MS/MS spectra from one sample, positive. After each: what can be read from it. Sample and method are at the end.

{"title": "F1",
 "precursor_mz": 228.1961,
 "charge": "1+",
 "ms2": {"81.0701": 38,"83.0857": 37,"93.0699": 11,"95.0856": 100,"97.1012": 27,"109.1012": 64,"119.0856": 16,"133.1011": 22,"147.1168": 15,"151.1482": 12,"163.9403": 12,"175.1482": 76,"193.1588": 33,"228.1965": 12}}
Ion formula C13H26NO2+; adduct and structure open. Likely class: Fatty Acyls. (p = 1.00). RT 242 s.
Peak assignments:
81.0701 C6H9+
83.0857 C6H11+
93.0699 C7H9+
95.0856 C7H11+
97.1012 C7H13+
109.1012 C8H13+
119.0856 C9H11+
133.1011 C10H13+ loss of C3H13NO2
147.1168 C11H15+ loss of C2H11NO2
151.1482 C11H19+ loss of C2H7NO2
175.1482 C13H19+ loss of 2 H2O + NH3
193.1588 C13H21O+ loss of H2O + NH3
228.1965 C13H26NO2+ precursor

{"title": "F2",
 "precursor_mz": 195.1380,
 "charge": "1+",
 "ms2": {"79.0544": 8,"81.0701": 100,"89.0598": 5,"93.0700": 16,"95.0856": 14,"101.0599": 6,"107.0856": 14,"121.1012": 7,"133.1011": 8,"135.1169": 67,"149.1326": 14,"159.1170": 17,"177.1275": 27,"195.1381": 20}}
Ion formula C12H19O2+; adduct and structure open. (p = 1.00). RT 246 s.
Peak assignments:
79.0544 C6H7+
81.0701 C6H9+
93.0700 C7H9+
95.0856 C7H11+
101.0599 C5H9O2+ loss of C7H10
107.0856 C8H11+ loss of C4H8O2
121.1012 C9H13+ loss of C3H6O2
133.1011 C10H13+ loss of C2H6O2
135.1169 C10H15+ loss of C2H4O2
149.1326 C11H17+ loss of CH2O2
159.1170 C12H15+ loss of 2 H2O
177.1275 C12H17O+ loss of H2O
195.1381 C12H19O2+ precursor

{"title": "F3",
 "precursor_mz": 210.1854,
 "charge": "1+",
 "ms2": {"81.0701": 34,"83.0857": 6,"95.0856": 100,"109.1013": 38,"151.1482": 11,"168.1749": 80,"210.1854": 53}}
Ion formula C13H24NO+; adduct and structure open. (p = 1.00). RT 246 s.
Peak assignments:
81.0701 C6H9+
83.0857 C6H11+
95.0856 C7H11+
109.1013 C8H13+
151.1482 C11H19+ loss of C2H5NO
168.1749 C11H22N+ loss of C2H2O
210.1854 C13H24NO+ precursor

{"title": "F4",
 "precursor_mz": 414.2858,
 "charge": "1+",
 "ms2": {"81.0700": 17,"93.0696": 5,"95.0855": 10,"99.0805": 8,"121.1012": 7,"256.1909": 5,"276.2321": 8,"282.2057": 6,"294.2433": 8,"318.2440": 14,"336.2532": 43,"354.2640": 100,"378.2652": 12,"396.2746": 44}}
C22H40NO6+; most likely C22H39NO6 as [M+H]+. No structure assigned. (p = 0.82). RT 247 s.
Peak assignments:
81.0700 C6H9+
93.0696 C7H9+
95.0855 C7H11+
99.0805 C6H11O+
121.1012 C9H13+
256.1909 C14H26NO3+
276.2321 C18H30NO+
282.2057 C16H28NO3+
294.2433 C18H32NO2+
318.2440 C20H32NO2+ loss of C2H8O4
336.2532 C20H34NO3+ loss of C2H6O3
354.2640 C20H36NO4+ loss of C2H4O2
378.2652 C22H36NO4+ loss of 2 H2O
396.2746 C22H38NO5+ loss of H2O

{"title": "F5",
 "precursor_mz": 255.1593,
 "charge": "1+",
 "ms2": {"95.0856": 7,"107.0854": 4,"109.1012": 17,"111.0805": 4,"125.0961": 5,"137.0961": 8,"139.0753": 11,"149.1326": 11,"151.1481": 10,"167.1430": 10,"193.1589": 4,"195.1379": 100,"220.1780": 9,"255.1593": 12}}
Ion formula C14H23O4+; adduct and structure open. (p = 0.99). RT 248 s.
Peak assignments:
95.0856 C7H11+
109.1012 C8H13+
111.0805 C7H11O+
125.0961 C8H13O+
137.0961 C9H13O+
139.0753 C8H11O2+
149.1326 C11H17+
151.1481 C11H19+
167.1430 C11H19O+ loss of C3H4O3
195.1379 C12H19O2+ loss of C2H4O2
255.1593 C14H23O4+ precursor

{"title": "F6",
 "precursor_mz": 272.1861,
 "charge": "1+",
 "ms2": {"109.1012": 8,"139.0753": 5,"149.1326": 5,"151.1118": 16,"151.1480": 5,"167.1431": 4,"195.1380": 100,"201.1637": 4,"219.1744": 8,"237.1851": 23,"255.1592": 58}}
Ion formula C14H26NO4+; adduct and structure open. (p = 1.00). RT 249 s.
Peak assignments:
109.1012 C8H13+
139.0753 C8H11O2+
149.1326 C11H17+
151.1118 C10H15O+
151.1480 C11H19+
195.1380 C12H19O2+ loss of C2H7NO2
255.1592 C14H23O4+ loss of NH3

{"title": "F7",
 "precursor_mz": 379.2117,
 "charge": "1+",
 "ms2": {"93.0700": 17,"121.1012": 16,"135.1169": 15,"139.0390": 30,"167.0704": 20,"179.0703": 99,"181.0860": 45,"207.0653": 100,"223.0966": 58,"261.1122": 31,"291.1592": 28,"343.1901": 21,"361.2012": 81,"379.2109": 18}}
Ion formula C21H31O6+; adduct and structure open. (p = 1.00). RT 254 s.
Peak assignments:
93.0700 C7H9+
121.1012 C9H13+
135.1169 C10H15+
139.0390 C7H7O3+
167.0704 C9H11O3+
179.0703 C10H11O3+
181.0860 C10H13O3+
207.0653 C11H11O4+
223.0966 C12H15O4+
261.1122 C15H17O4+
291.1592 C17H23O4+ loss of C4H8O2
343.1901 C21H27O4+ loss of 2 H2O
361.2012 C21H29O5+ loss of H2O
379.2109 C21H31O6+ precursor

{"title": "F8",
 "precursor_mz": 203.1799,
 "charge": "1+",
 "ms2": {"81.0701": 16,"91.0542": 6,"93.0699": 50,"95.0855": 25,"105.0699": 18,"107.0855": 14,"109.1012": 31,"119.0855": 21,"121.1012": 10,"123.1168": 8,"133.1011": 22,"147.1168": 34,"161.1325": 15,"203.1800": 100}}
Ion formula C15H23+; adduct and structure open. (p = 1.00). RT 255 s.
Peak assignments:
81.0701 C6H9+
91.0542 C7H7+
93.0699 C7H9+
95.0855 C7H11+
105.0699 C8H9+ loss of C7H14
107.0855 C8H11+ loss of C7H12
109.1012 C8H13+ loss of C7H10
119.0855 C9H11+ loss of C6H12
121.1012 C9H13+ loss of C6H10
123.1168 C9H15+ loss of C6H8
133.1011 C10H13+ loss of C5H10
147.1168 C11H15+ loss of C4H8
161.1325 C12H17+ loss of C3H6
203.1800 C15H23+ precursor

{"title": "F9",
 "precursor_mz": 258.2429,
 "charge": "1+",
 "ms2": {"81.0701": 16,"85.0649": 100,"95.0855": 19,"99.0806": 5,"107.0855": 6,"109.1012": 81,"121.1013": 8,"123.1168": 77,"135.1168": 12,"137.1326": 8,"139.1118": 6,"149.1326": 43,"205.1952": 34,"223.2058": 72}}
C15H32NO2+; most likely C15H28O2 as [M+NH4]+. No structure assigned. (p = 0.94). RT 255 s.
Peak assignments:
81.0701 C6H9+
85.0649 C5H9O+
95.0855 C7H11+
99.0806 C6H11O+
107.0855 C8H11+
109.1012 C8H13+
121.1013 C9H13+
123.1168 C9H15+
135.1168 C10H15+
137.1326 C10H17+
139.1118 C9H15O+
205.1952 C15H25+ loss of 2 H2O + NH3
223.2058 C15H27O+ loss of H2O + NH3

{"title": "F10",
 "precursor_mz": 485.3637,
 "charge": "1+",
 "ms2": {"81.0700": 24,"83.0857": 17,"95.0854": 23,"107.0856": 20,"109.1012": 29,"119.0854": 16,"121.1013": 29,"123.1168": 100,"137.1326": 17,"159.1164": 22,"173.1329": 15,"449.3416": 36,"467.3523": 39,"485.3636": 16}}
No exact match. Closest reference: Protopanaxatriol, CC(C)=CCCC(C)(O)C1CCC2(C)C1C(O)CC1C3(C)CCC(O)C(C)(C)C3C(O)CC12C ([M+H-2H2O]+ 441.3727), shifted by +43.9898 (+CO2). Ion formula C31H49O4+. The scaffold is a hypothesis. RT 256 s.
Peak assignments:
81.0700 C6H9+
83.0857 C6H11+
95.0854 C7H11+
107.0856 C8H11+
109.1012 C8H13+
119.0854 C9H11+
121.1013 C9H13+
123.1168 C9H15+
137.1326 C10H17+
159.1164 C12H15+
173.1329 C13H17+
449.3416 C31H45O2+ loss of 2 H2O
467.3523 C31H47O3+ loss of H2O
485.3636 C31H49O4+ precursor

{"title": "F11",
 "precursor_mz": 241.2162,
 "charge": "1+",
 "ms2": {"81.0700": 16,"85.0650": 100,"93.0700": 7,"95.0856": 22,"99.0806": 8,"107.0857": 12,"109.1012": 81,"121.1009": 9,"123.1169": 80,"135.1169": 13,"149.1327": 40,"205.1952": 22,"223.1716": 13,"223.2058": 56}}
Ion formula C15H29O2+; adduct and structure open. (p = 1.00). RT 256 s.
Peak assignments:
81.0700 C6H9+
85.0650 C5H9O+
93.0700 C7H9+
95.0856 C7H11+
99.0806 C6H11O+
107.0857 C8H11+
109.1012 C8H13+
121.1009 C9H13+
123.1169 C9H15+
205.1952 C15H25+ loss of 2 H2O
223.2058 C15H27O+ loss of H2O

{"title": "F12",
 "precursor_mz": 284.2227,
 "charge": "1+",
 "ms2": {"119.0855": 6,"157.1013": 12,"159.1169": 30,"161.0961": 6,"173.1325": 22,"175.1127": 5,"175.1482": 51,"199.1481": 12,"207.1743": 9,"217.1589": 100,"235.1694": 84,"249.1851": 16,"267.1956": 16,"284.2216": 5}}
C16H30NO3+; most likely C16H26O3 as [M+NH4]+. No structure assigned. (p = 0.99). RT 256 s.
Peak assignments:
119.0855 C9H11+
173.1325 C13H17+
175.1482 C13H19+
199.1481 C15H19+ loss of CH11NO3
207.1743 C14H23O+ loss of C2H7NO2
217.1589 C15H21O+ loss of CH9NO2
235.1694 C15H23O2+ loss of CH7NO
249.1851 C16H25O2+ loss of H2O + NH3
267.1956 C16H27O3+ loss of NH3
284.2216 C16H30NO3+ precursor

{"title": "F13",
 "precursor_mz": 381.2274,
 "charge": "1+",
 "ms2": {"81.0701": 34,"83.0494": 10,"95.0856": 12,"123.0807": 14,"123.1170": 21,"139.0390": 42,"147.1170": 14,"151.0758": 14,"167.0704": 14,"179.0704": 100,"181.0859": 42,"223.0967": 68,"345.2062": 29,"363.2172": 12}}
Ion formula C21H33O6+; adduct and structure open. (p = 0.97). RT 260 s.
Peak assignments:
81.0701 C6H9+
83.0494 C5H7O+
95.0856 C7H11+
123.0807 C8H11O+
123.1170 C9H15+
139.0390 C7H7O3+
147.1170 C11H15+
151.0758 C9H11O2+
167.0704 C9H11O3+
179.0704 C10H11O3+
181.0859 C10H13O3+
223.0967 C12H15O4+
345.2062 C21H29O4+ loss of 2 H2O
363.2172 C21H31O5+ loss of H2O

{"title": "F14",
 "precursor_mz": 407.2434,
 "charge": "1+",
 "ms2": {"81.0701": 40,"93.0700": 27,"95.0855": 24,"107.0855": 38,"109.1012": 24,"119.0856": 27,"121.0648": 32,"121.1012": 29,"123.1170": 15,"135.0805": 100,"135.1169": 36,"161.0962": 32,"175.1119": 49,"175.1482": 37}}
Best ion formula, uncertain: C23H35O6+. (p = 0.53). RT 260 s.
Peak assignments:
81.0701 C6H9+
93.0700 C7H9+
95.0855 C7H11+
107.0855 C8H11+
109.1012 C8H13+
119.0856 C9H11+
121.0648 C8H9O+
121.1012 C9H13+
123.1170 C9H15+
135.0805 C9H11O+
135.1169 C10H15+
161.0962 C11H13O+
175.1119 C12H15O+
175.1482 C13H19+

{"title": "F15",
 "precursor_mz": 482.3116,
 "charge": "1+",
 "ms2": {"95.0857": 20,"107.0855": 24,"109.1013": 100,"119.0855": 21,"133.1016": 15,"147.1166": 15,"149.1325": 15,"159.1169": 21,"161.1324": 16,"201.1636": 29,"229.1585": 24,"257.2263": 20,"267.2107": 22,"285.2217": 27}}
C26H44NO7+; most likely C26H40O7 as [M+NH4]+. No structure assigned. (p = 0.99). RT 262 s.
Peak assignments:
95.0857 C7H11+
107.0855 C8H11+
109.1013 C8H13+
119.0855 C9H11+
133.1016 C10H13+
147.1166 C11H15+
149.1325 C11H17+
159.1169 C12H15+
161.1324 C12H17+
201.1636 C15H21+
229.1585 C16H21O+
257.2263 C19H29+
285.2217 C20H29O+

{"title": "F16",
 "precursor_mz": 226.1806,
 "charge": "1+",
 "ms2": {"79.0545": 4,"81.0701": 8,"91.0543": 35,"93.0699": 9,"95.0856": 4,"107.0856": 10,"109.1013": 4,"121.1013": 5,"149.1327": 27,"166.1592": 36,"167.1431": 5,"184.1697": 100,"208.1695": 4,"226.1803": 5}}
Ion formula C13H24NO2+; adduct and structure open. (p = 1.00). RT 263 s.
Peak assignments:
81.0701 C6H9+
91.0543 C7H7+
93.0699 C7H9+
107.0856 C8H11+
121.1013 C9H13+
149.1327 C11H17+ loss of C2H7NO2
166.1592 C11H20N+ loss of C2H4O2
167.1431 C11H19O+ loss of C2H5NO
184.1697 C11H22NO+ loss of C2H2O
226.1803 C13H24NO2+ precursor

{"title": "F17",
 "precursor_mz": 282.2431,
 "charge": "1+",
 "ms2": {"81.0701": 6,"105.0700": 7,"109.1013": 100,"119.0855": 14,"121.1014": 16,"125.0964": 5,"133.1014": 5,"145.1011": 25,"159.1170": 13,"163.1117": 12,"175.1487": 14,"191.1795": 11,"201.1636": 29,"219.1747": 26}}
Ion formula C17H32NO2+; adduct and structure open. (p = 0.98). RT 263 s.
Peak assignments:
81.0701 C6H9+
105.0700 C8H9+
109.1013 C8H13+
119.0855 C9H11+
121.1014 C9H13+
125.0964 C8H13O+
133.1014 C10H13+
145.1011 C11H13+
191.1795 C14H23+ loss of C3H9NO2
201.1636 C15H21+ loss of C2H11NO2
219.1747 C15H23O+ loss of C2H9NO

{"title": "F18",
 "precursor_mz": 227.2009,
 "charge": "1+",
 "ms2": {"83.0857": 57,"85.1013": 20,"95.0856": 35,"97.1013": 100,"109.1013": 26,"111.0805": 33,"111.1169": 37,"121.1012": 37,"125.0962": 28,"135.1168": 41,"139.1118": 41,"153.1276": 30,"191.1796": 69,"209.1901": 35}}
Ion formula C14H27O2+; adduct and structure open. Possibly formed in the source. (p = 1.00). RT 265 s.
Peak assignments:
83.0857 C6H11+
85.1013 C6H13+
95.0856 C7H11+
97.1013 C7H13+
109.1013 C8H13+
111.0805 C7H11O+
111.1169 C8H15+
121.1012 C9H13+
125.0962 C8H13O+
139.1118 C9H15O+ loss of C5H12O
153.1276 C10H17O+ loss of C4H10O
191.1796 C14H23+ loss of 2 H2O
209.1901 C14H25O+ loss of H2O

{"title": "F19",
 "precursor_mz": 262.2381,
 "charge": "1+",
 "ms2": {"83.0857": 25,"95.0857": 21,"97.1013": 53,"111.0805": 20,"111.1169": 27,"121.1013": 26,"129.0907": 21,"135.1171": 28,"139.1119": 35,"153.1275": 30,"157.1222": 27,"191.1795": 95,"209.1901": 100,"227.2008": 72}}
C14H32NO3+; most likely C14H28O3 as [M+NH4]+. No structure assigned. Likely class: Fatty Acyls. (p = 0.96). RT 266 s.
Peak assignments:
83.0857 C6H11+
95.0857 C7H11+
97.1013 C7H13+
111.0805 C7H11O+
111.1169 C8H15+
121.1013 C9H13+
129.0907 C7H13O2+
135.1171 C10H15+
139.1119 C9H15O+
191.1795 C14H23+ loss of H9NO3
209.1901 C14H25O+ loss of 2 H2O + NH3
227.2008 C14H27O2+ loss of H2O + NH3

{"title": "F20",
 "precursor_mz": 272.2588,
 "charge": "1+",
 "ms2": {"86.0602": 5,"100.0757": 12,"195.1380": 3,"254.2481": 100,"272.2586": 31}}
C16H34NO2+; most likely C16H33NO2 as [M+H]+. No structure assigned. (p = 0.80). RT 268 s.
Peak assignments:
86.0602 C4H8NO+
100.0757 C5H10NO+
254.2481 C16H32NO+ loss of H2O
272.2586 C16H34NO2+ precursor
Possible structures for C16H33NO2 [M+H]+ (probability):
CCCCCCCCCCCCN1CCOC(O)C1 (in silico) 0.11
other 0.89

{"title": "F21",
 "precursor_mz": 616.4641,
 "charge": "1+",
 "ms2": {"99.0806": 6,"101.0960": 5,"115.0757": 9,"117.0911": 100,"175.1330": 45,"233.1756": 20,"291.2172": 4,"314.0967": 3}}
PPG (10), CC(O)COC(C)COC(C)COC(C)COC(C)COC(C)COC(C)COC(C)COC(C)COC(C)CO or a close isomer (C30H62O11, [M+NH4]+). Likely class: Organooxygen compounds. (p = 0.94). RT 268 s.
Peak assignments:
99.0806 C6H11O+
101.0960 C6H13O+
115.0757 C6H11O2+
117.0911 C6H13O2+
175.1330 C9H19O3+
233.1756 C12H25O4+
291.2172 C15H31O5+
Possible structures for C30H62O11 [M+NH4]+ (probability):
PPG (10), CC(O)COC(C)COC(C)COC(C)COC(C)COC(C)COC(C)COC(C)COC(C)COC(C)CO 0.48
CC(O)COC(C)COC(C)COC(C)COC(C)COCC(C)OCC(C)OCC(C)OCC(C)OCC(C)O 0.10
other 0.42

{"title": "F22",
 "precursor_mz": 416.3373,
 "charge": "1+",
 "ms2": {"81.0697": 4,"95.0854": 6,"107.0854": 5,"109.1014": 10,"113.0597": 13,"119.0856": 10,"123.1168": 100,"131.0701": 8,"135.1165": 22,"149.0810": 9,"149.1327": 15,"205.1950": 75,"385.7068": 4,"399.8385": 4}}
Best ion formula, uncertain: C23H46NO5+. (p = 0.73). RT 270 s.
Peak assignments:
81.0697 C6H9+
95.0854 C7H11+
107.0854 C8H11+
109.1014 C8H13+
113.0597 C6H9O2+
119.0856 C9H11+
123.1168 C9H15+
131.0701 C6H11O3+
135.1165 C10H15+
149.0810 C6H13O4+
149.1327 C11H17+
205.1950 C15H25+

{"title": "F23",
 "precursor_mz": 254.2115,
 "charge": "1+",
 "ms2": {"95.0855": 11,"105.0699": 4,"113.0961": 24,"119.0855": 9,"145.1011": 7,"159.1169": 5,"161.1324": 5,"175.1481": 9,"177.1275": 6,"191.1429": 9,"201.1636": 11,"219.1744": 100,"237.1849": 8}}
Ion formula C15H28NO2+; adduct and structure open. (p = 1.00). RT 270 s.
Peak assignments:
95.0855 C7H11+
105.0699 C8H9+
113.0961 C7H13O+
119.0855 C9H11+
159.1169 C12H15+ loss of C3H13NO2
161.1324 C12H17+ loss of C3H11NO2
175.1481 C13H19+ loss of C2H9NO2
177.1275 C12H17O+ loss of C3H11NO
191.1429 C13H19O+ loss of C2H9NO
201.1636 C15H21+ loss of 2 H2O + NH3
219.1744 C15H23O+ loss of H2O + NH3
237.1849 C15H25O2+ loss of NH3

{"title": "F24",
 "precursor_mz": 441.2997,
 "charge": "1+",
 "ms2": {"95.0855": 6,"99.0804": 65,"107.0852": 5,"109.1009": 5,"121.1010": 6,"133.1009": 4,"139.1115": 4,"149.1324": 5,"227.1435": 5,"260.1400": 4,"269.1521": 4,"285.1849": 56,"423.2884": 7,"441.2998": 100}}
Ion formula C28H41O4+; adduct and structure open. (p = 1.00). RT 270 s.
Peak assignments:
95.0855 C7H11+
99.0804 C6H11O+
107.0852 C8H11+
109.1009 C8H13+
121.1010 C9H13+
133.1009 C10H13+
139.1115 C9H15O+
149.1324 C11H17+
227.1435 C16H19O+
285.1849 C19H25O2+
423.2884 C28H39O3+ loss of H2O
441.2998 C28H41O4+ precursor

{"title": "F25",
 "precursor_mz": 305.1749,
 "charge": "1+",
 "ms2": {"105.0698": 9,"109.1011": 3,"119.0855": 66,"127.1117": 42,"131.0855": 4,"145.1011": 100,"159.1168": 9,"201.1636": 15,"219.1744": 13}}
Ion formula C18H25O4+; adduct and structure open. (p = 0.99). RT 271 s.
Peak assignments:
105.0698 C8H9+
119.0855 C9H11+
127.1117 C8H15O+
131.0855 C10H11+
145.1011 C11H13+
159.1168 C12H15+
201.1636 C15H21+
219.1744 C15H23O+ loss of C3H2O3

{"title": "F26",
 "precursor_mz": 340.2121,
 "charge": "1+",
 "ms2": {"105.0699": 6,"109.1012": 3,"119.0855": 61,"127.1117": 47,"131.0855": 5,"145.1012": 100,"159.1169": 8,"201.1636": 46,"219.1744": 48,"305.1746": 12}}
Ion formula C18H30NO5+; adduct and structure open. Likely class: Prenol lipids. (p = 1.00). RT 272 s.
Peak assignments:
105.0699 C8H9+
119.0855 C9H11+
127.1117 C8H15O+
131.0855 C10H11+
145.1012 C11H13+
159.1169 C12H15+
201.1636 C15H21+
219.1744 C15H23O+
305.1746 C18H25O4+ loss of H2O + NH3

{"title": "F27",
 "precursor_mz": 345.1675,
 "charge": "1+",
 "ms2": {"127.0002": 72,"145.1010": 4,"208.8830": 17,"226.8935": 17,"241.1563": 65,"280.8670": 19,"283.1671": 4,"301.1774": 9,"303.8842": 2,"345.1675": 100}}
C18H26NaO5+; most likely C18H26O5 as [M+Na]+. No structure assigned. (p = 0.95). RT 272 s.
Peak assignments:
127.0002 C3H4NaO4+
145.1010 C11H13+
241.1563 C15H22NaO+
283.1671 C17H24NaO2+ loss of CH2O3
301.1774 C17H26NaO3+ loss of CO2
345.1675 C18H26NaO5+ precursor

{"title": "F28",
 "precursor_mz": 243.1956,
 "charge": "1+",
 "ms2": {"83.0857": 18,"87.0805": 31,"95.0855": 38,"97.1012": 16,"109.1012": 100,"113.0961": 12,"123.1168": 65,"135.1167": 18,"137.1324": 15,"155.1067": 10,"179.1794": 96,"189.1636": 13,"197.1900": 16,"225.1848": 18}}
C14H27O3+; most likely C14H26O3 as [M+H]+. No structure assigned. (p = 0.93). RT 273 s.
Peak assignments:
83.0857 C6H11+
87.0805 C5H11O+
95.0855 C7H11+
97.1012 C7H13+
109.1012 C8H13+
113.0961 C7H13O+
123.1168 C9H15+
137.1324 C10H17+
155.1067 C9H15O2+ loss of C5H12O
179.1794 C13H23+ loss of CH2O2 + H2O
189.1636 C14H21+ loss of 3 H2O
197.1900 C13H25O+ loss of CH2O2
225.1848 C14H25O2+ loss of H2O

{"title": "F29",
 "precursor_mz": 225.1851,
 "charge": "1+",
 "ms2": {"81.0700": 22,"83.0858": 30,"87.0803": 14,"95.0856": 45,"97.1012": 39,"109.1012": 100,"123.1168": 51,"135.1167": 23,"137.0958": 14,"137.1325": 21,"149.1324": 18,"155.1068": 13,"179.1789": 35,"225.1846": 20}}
Ion formula C14H25O2+; adduct and structure open. (p = 1.00) Possibly an in-source product of F28. RT 274 s.
Peak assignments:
81.0700 C6H9+
83.0858 C6H11+
87.0803 C5H11O+
95.0856 C7H11+
97.1012 C7H13+
109.1012 C8H13+
123.1168 C9H15+
135.1167 C10H15+ loss of C4H10O2
137.0958 C9H13O+ loss of C5H12O
137.1325 C10H17+ loss of C4H8O2
149.1324 C11H17+ loss of C3H8O2
155.1068 C9H15O2+ loss of C5H10
179.1789 C13H23+ loss of CH2O2
225.1846 C14H25O2+ precursor

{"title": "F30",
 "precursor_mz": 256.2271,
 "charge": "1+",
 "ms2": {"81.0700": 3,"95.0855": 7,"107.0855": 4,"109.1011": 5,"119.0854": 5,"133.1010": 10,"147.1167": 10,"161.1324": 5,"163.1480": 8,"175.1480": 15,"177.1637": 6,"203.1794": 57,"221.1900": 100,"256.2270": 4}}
C15H30NO2+; most likely C15H26O2 as [M+NH4]+. No structure assigned. (p = 0.97). RT 278 s.
Peak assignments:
95.0855 C7H11+
107.0855 C8H11+
109.1011 C8H13+
119.0854 C9H11+
133.1010 C10H13+
161.1324 C12H17+ loss of C3H13NO2
163.1480 C12H19+ loss of C3H11NO2
175.1480 C13H19+ loss of C2H11NO2
177.1637 C13H21+ loss of C2H9NO2
203.1794 C15H23+ loss of 2 H2O + NH3
221.1900 C15H25O+ loss of H2O + NH3
256.2270 C15H30NO2+ precursor

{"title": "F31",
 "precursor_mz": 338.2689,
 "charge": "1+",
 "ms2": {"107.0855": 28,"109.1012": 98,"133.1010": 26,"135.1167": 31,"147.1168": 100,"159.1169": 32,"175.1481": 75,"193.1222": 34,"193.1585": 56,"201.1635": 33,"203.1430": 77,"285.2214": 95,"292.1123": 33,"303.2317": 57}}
C20H36NO3+; most likely C20H32O3 as [M+NH4]+. No structure assigned. (p = 0.98). RT 281 s.
Peak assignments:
107.0855 C8H11+
109.1012 C8H13+
133.1010 C10H13+
135.1167 C10H15+
147.1168 C11H15+
159.1169 C12H15+
175.1481 C13H19+
193.1222 C12H17O2+
193.1585 C13H21O+
285.2214 C20H29O+ loss of 2 H2O + NH3
303.2317 C20H31O2+ loss of H2O + NH3

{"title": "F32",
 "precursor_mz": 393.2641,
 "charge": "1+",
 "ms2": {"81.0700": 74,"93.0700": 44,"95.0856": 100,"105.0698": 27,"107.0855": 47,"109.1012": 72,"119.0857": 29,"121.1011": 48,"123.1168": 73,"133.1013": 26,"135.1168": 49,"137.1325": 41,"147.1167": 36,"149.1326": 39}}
Best ion formula, uncertain: C23H37O5+. Another ion of the same compound would help confirm this. (p = 0.87). RT 281 s.
Peak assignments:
81.0700 C6H9+
93.0700 C7H9+
95.0856 C7H11+
105.0698 C8H9+
107.0855 C8H11+
109.1012 C8H13+
119.0857 C9H11+
121.1011 C9H13+
123.1168 C9H15+
133.1013 C10H13+
135.1168 C10H15+
137.1325 C10H17+
147.1167 C11H15+
149.1326 C11H17+

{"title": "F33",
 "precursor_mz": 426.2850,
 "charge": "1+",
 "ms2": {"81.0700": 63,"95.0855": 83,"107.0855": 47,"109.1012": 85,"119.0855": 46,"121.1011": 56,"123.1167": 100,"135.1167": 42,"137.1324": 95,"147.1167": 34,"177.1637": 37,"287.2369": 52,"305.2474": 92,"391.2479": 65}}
C23H40NO6+; most likely C23H36O6 as [M+NH4]+. No structure assigned. Likely class: Prenol lipids. (p = 0.97). RT 282 s.
Peak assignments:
81.0700 C6H9+
95.0855 C7H11+
107.0855 C8H11+
109.1012 C8H13+
119.0855 C9H11+
121.1011 C9H13+
123.1167 C9H15+
135.1167 C10H15+
137.1324 C10H17+
147.1167 C11H15+
177.1637 C13H21+
287.2369 C20H31O+
305.2474 C20H33O2+
391.2479 C23H35O5+ loss of H2O + NH3

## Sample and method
Organism or sample type: Eutypa lata
Acquired on: Q Exactive
Preparation in this study: Fungal culture extracts analysed by LC-MS on a Q Exactive.
Study design: Untargeted metabolomics of Eutypa lata fungal culture extracts, examining siderophore production with and without added iron. Design compares cultures grown with iron addition to those without.
Sample metadata: extract: culture extract; treatment: iron added
Study: Fungal siderophores with iron-addition
